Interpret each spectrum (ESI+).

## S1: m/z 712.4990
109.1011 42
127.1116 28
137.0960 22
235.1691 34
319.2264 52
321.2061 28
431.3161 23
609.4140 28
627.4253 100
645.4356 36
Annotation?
C39H70NO10+; most likely C39H66O10 as [M+NH4]+. No structure assigned. Retention time: 8.2 min.

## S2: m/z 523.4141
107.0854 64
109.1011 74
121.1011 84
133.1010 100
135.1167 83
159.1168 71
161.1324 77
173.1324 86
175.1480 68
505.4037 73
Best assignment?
Composition C35H55O3+; not identified further. Retention time: 8.2 min.

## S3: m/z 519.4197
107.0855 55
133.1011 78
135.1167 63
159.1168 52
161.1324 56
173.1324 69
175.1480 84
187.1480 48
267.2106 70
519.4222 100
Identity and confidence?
Composition C36H55O2+; not identified further. This ion alone may not settle the call. Retention time: 8.3 min.

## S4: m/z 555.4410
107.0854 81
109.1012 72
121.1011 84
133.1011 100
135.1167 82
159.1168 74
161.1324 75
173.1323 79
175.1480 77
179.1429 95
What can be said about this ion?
Composition C36H59O4+; not identified further. Retention time: 8.3 min.

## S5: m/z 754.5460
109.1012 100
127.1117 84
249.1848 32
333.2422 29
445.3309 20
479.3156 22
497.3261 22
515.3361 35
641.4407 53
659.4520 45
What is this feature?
C42H76NO10+; most likely C42H72O10 as [M+NH4]+. No structure assigned. Retention time: 8.4 min.

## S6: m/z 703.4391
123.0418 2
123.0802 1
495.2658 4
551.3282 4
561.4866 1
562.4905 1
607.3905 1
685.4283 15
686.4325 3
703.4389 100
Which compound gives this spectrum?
C38H64NaO10+; most likely C38H64O10 as [M+Na]+. No structure assigned. This ion alone may not settle the call. Retention time: 8.5 min.

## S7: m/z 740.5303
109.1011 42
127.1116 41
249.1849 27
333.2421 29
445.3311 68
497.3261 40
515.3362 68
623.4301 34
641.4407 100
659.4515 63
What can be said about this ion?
C41H74NO10+; most likely C41H70O10 as [M+NH4]+. No structure assigned. Retention time: 9.5 min.

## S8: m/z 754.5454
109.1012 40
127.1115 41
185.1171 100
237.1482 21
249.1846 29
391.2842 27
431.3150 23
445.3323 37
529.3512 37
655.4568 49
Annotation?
C42H76NO10+; most likely C42H72O10 as [M+NH4]+. No structure assigned. Retention time: 9.9 min.

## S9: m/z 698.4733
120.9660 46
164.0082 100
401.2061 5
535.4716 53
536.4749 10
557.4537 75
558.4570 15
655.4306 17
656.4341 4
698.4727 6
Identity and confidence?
C36H70NNaO8P+; most likely C36H70NO8P as [M+Na]+. No structure assigned. Class: Glycerophospholipids. Retention time: 10.8 min.

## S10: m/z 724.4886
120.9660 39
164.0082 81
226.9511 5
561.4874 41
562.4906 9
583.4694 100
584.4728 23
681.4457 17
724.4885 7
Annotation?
C38H72NNaO8P+; most likely C38H72NO8P as [M+Na]+. No structure assigned. Class: Glycerophospholipids. Retention time: 10.8 min.

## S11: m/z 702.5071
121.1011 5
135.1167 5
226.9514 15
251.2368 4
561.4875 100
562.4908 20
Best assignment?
Lipid: PE 33:2 (C38H72NO8P, [M+H]+). Retention time: 10.8 min.

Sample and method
Acquired on: Q Exactive
Study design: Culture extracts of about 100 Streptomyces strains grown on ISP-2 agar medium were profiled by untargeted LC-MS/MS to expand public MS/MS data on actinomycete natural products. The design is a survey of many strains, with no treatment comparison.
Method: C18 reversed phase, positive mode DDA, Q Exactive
Run type: pooled QC
Project: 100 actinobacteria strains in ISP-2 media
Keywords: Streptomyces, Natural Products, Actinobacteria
